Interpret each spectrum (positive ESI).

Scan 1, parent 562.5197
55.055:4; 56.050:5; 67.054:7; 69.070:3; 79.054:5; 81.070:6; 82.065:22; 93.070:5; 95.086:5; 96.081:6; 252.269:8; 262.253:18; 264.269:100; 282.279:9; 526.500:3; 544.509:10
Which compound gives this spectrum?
Lipid: Cer 18:1;O2/18:2 (C36H67NO3, [M+H]+). RT = 234 s.
Peaks: 56.050 C3H6N+ | 67.054 C5H7+ | 79.054 C6H7+ | 81.070 C6H9+ | 82.065 C5H8N+ | 93.070 C7H9+ | 95.086 C7H11+ | 96.081 C6H10N+ | 252.269 C17H34N+ | 262.253 C18H32N+ | 264.269 C18H34N+ | 282.279 C18H36NO+ | 544.509 C36H66NO2+

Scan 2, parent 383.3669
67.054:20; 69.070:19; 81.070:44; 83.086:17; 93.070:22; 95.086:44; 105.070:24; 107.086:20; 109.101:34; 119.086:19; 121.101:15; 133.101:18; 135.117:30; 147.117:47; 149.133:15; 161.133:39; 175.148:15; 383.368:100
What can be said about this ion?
Composition C28H47+; not identified further. Likely class: Steroids and steroid derivatives. RT = 234 s.
Peaks: 67.054 C5H7+ | 69.070 C5H9+ | 81.070 C6H9+ | 83.086 C6H11+ | 93.070 C7H9+ | 95.086 C7H11+ | 105.070 C8H9+ | 107.086 C8H11+ | 109.101 C8H13+ | 119.086 C9H11+ | 121.101 C9H13+ | 133.101 C10H13+ | 135.117 C10H15+ | 147.117 C11H15+ | 149.133 C11H17+ | 161.133 C12H17+ | 175.148 C13H19+ | 383.368 C28H47+ precursor
Structure candidates, most likely first: 26% Campesterol, CC(C)C(C)CCC(C)C1CCC2C3CC=C4CC(O)CCC4(C)C3CCC12C as [M+H-H2O]+ | 4% 6alpha-hydroxycampestanol, CC(C)C(C)CCC(C)C1CCC2C3CC(O)C4CC(O)CCC4(C)C3CCC12C as [M+H-2H2O]+ | 70% something else

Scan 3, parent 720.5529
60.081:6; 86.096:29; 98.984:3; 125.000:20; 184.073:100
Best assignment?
Fragments are those of a phosphatidylcholine. Mass fits PC 31:0, C39H78NO8P, as [M+H]+. RT = 234 s.
Peaks: 60.081 C3H10N+ | 86.096 C5H12N+ | 125.000 C2H6O4P+ | 184.073 C5H15NO4P+

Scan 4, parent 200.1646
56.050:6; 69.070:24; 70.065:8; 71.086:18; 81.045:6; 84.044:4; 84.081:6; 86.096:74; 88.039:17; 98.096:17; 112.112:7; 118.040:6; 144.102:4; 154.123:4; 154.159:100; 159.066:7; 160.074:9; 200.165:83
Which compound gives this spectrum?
Composition C11H22NO2+; not identified further. RT = 234 s.
Peaks: 56.050 C3H6N+ | 69.070 C5H9+ | 70.065 C4H8N+ | 71.086 C5H11+ | 84.044 C4H6NO+ | 84.081 C5H10N+ | 86.096 C5H12N+ | 88.039 C3H6NO2+ | 98.096 C6H12N+ | 112.112 C7H14N+ | 144.102 C7H14NO2+ | 154.123 C9H16NO+ | 154.159 C10H20N+ | 200.165 C11H22NO2+ precursor

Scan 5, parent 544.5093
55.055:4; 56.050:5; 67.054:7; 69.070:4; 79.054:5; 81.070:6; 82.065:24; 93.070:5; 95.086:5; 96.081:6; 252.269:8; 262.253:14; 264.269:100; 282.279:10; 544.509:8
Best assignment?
ceramide; Cer 18:1;O2/18:2; C36H67NO3; [M+H-H2O]+. RT = 234 s.
Peaks: 56.050 C3H6N+ | 67.054 C5H7+ | 79.054 C6H7+ | 81.070 C6H9+ | 82.065 C5H8N+ | 93.070 C7H9+ | 95.086 C7H11+ | 96.081 C6H10N+ | 252.269 C17H34N+ | 262.253 C18H32N+ | 264.269 C18H34N+ | 282.279 C18H36NO+ | 544.509 C36H66NO2+ precursor

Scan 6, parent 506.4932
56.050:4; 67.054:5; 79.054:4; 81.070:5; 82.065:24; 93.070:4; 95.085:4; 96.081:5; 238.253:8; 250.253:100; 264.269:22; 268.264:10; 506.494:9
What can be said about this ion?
C33H64NO2+; most likely C33H65NO3 as [M+H-H2O]+. No structure assigned. Likely class: Sphingolipids. RT = 236 s.
Peaks: 56.050 C3H6N+ | 67.054 C5H7+ | 79.054 C6H7+ | 81.070 C6H9+ | 82.065 C5H8N+ | 93.070 C7H9+ | 95.085 C7H11+ | 96.081 C6H10N+ | 238.253 C16H32N+ | 250.253 C17H32N+ | 264.269 C18H34N+ | 268.264 C17H34NO+ | 506.494 C33H64NO2+ precursor

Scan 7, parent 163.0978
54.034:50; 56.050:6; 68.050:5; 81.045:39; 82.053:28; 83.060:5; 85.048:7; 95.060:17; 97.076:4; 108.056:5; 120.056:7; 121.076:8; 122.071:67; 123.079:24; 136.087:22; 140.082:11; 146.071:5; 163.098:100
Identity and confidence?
Composition C8H11N4+; not identified further. RT = 237 s.
Peaks: 54.034 C3H4N+ | 56.050 C3H6N+ | 68.050 C4H6N+ | 81.045 C4H5N2+ | 83.060 C4H7N2+ | 95.060 C5H7N2+ | 97.076 C5H9N2+ | 108.056 C5H6N3+ | 120.056 C6H6N3+ | 121.076 C7H9N2+ | 122.071 C6H8N3+ | 123.079 C6H9N3+• | 136.087 C7H10N3+ | 146.071 C8H8N3+ | 163.098 C8H11N4+ precursor

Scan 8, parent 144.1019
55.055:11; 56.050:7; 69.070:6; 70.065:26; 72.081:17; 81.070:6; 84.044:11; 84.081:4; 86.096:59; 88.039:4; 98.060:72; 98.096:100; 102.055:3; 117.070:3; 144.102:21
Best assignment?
Composition C7H14NO2+; not identified further. RT = 237 s.
Peaks: 55.055 C4H7+ | 56.050 C3H6N+ | 69.070 C5H9+ | 70.065 C4H8N+ | 72.081 C4H10N+ | 81.070 C6H9+ | 84.044 C4H6NO+ | 84.081 C5H10N+ | 86.096 C5H12N+ | 98.060 C5H8NO+ | 98.096 C6H12N+ | 144.102 C7H14NO2+ precursor

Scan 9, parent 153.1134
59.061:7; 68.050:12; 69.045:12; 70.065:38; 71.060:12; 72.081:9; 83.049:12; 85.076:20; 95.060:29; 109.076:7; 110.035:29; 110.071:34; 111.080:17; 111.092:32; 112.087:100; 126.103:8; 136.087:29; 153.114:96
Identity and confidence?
Composition C7H13N4+; not identified further. RT = 238 s.
Peaks: 59.061 C2H7N2+ | 68.050 C4H6N+ | 69.045 C3H5N2+ | 70.065 C4H8N+ | 71.060 C3H7N2+ | 72.081 C4H10N+ | 85.076 C4H9N2+ | 95.060 C5H7N2+ | 109.076 C6H9N2+ | 110.071 C5H8N3+ | 111.092 C6H11N2+ | 112.087 C5H10N3+ | 126.103 C6H12N3+ | 136.087 C7H10N3+ | 153.114 C7H13N4+ precursor

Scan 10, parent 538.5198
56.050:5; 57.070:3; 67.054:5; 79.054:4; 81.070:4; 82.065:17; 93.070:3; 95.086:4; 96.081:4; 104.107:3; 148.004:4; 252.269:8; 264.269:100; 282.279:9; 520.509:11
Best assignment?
[M+H]+ of Cer 18:1;O2/16:0, C34H67NO3 (rule-based lipid annotation). RT = 238 s.
Peaks: 56.050 C3H6N+ | 67.054 C5H7+ | 81.070 C6H9+ | 82.065 C5H8N+ | 252.269 C17H34N+ | 264.269 C18H34N+ | 282.279 C18H36NO+ | 520.509 C34H66NO2+

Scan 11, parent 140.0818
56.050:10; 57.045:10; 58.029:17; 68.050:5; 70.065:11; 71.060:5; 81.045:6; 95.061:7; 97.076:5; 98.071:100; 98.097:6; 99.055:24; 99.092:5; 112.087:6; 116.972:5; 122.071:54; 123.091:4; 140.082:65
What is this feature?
Composition C6H10N3O+; not identified further. RT = 239 s.
Peaks: 56.050 C3H6N+ | 57.045 C2H5N2+ | 58.029 C2H4NO+ | 68.050 C4H6N+ | 70.065 C4H8N+ | 71.060 C3H7N2+ | 81.045 C4H5N2+ | 95.061 C5H7N2+ | 97.076 C5H9N2+ | 98.071 C4H8N3+ | 99.055 C4H7N2O+ | 112.087 C5H10N3+ | 122.071 C6H8N3+ | 140.082 C6H10N3O+ precursor

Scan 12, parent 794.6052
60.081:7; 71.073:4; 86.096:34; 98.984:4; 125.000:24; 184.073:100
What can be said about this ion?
Level 3: PC O-38:5 | C46H84NO7P | [M+H]+. RT = 239 s.
Peaks: 60.081 C3H10N+ | 86.096 C5H12N+ | 98.984 H4O4P+ | 125.000 C2H6O4P+ | 184.073 C5H15NO4P+

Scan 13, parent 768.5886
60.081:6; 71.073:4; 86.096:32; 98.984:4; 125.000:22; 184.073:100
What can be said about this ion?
[M+H]+ of PC O-36:4, C44H82NO7P (rule-based lipid annotation). RT = 241 s.
Peaks: 60.081 C3H10N+ | 86.096 C5H12N+ | 125.000 C2H6O4P+ | 184.073 C5H15NO4P+

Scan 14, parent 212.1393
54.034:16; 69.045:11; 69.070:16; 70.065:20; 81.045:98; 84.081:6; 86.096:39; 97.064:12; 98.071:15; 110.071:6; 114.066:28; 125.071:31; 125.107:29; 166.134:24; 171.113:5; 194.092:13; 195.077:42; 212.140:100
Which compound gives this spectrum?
C10H18N3O2+; most likely C10H17N3O2 as [M+H]+. No structure assigned. Likely class: Carboxylic acids and derivatives. RT = 242 s.
Peaks: 54.034 C3H4N+ | 69.045 C3H5N2+ | 69.070 C5H9+ | 70.065 C4H8N+ | 81.045 C4H5N2+ | 84.081 C5H10N+ | 86.096 C5H12N+ | 97.064 C6H9O+ | 98.071 C4H8N3+ | 110.071 C5H8N3+ | 114.066 C4H8N3O+ | 125.071 C6H9N2O+ | 125.107 C7H13N2+ | 166.134 C9H16N3+ | 171.113 C8H15N2O2+ | 212.140 C10H18N3O2+ precursor

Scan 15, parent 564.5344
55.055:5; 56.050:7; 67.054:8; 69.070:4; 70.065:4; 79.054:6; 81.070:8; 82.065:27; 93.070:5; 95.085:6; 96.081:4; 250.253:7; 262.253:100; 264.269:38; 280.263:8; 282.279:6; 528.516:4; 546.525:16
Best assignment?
Cer 36:2;O2, C36H69NO3, [M+H]+; ceramide by its class-specific fragments. RT = 243 s.
Peaks: 55.055 C4H7+ | 56.050 C3H6N+ | 67.054 C5H7+ | 69.070 C5H9+ | 70.065 C4H8N+ | 79.054 C6H7+ | 81.070 C6H9+ | 82.065 C5H8N+ | 93.070 C7H9+ | 95.085 C7H11+ | 96.081 C6H10N+ | 250.253 C17H32N+ | 262.253 C18H32N+ | 264.269 C18H34N+ | 280.263 C18H34NO+ | 282.279 C18H36NO+ | 546.525 C36H68NO2+

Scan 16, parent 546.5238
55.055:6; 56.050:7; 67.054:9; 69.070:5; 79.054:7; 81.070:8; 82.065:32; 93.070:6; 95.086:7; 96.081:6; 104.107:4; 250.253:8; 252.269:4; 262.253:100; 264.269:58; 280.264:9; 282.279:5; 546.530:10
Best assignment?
Composition C36H68NO2+; not identified further. Possibly an in-source product of scan 15. RT = 244 s.
Peaks: 55.055 C4H7+ | 56.050 C3H6N+ | 67.054 C5H7+ | 69.070 C5H9+ | 79.054 C6H7+ | 81.070 C6H9+ | 82.065 C5H8N+ | 93.070 C7H9+ | 95.086 C7H11+ | 96.081 C6H10N+ | 104.107 C5H14NO+ | 250.253 C17H32N+ | 252.269 C17H34N+ | 262.253 C18H32N+ | 264.269 C18H34N+ | 280.264 C18H34NO+ | 282.279 C18H36NO+ | 546.530 C36H68NO2+ precursor

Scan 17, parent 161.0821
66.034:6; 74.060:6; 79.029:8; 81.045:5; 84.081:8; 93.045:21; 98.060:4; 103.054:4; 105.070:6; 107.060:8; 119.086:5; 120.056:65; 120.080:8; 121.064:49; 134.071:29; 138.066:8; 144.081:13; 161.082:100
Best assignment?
Composition C8H9N4+; not identified further. RT = 244 s.
Peaks: 66.034 C4H4N+ | 79.029 C4H3N2+ | 81.045 C4H5N2+ | 93.045 C5H5N2+ | 107.060 C6H7N2+ | 120.056 C6H6N3+ | 121.064 C6H7N3+• | 134.071 C7H8N3+ | 161.082 C8H9N4+ precursor

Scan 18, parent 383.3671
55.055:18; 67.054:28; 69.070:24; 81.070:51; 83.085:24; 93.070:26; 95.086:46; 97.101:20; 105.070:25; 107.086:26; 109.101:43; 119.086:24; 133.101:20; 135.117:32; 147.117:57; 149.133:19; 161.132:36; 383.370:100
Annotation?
No confident match or formula. RT = 245 s

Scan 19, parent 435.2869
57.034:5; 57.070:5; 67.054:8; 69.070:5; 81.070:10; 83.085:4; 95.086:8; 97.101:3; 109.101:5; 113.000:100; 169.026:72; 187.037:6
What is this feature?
C22H44O6P+; most likely C22H43O6P as [M+H]+. No structure assigned. RT = 250 s.
Peaks: 57.034 C3H5O+ | 57.070 C4H9+ | 67.054 C5H7+ | 69.070 C5H9+ | 81.070 C6H9+ | 95.086 C7H11+ | 109.101 C8H13+ | 113.000 CH6O4P+ | 169.026 C4H10O5P+ | 187.037 C4H12O6P+
Structure candidates for C22H43O6P [M+H]+, most likely first: 15% CCCCCCCCC=CCCCCCCC=COCC(O)COP(=O)(O)OC (in silico) | 85% something else

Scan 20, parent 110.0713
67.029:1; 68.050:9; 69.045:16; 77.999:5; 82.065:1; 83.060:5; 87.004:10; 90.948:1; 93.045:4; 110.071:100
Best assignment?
Composition C5H8N3+; not identified further. RT = 251 s.
Peaks: 67.029 C3H3N2+ | 68.050 C4H6N+ | 69.045 C3H5N2+ | 83.060 C4H7N2+ | 93.045 C5H5N2+ | 110.071 C5H8N3+ precursor

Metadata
Organism or sample type: Mus musculus
MS platform: Q Exactive
Run details: material: small intestine tissue; treatment: Trypanosoma cruzi infection; time: 89 days post infection; distance from anus: 25 cm; health: Chagas disease; method: C8 reverse phase, positive mode, Q Exactive ddMS2; setting: jejunum
Study: Mice GIMap Small-Intestine Positive
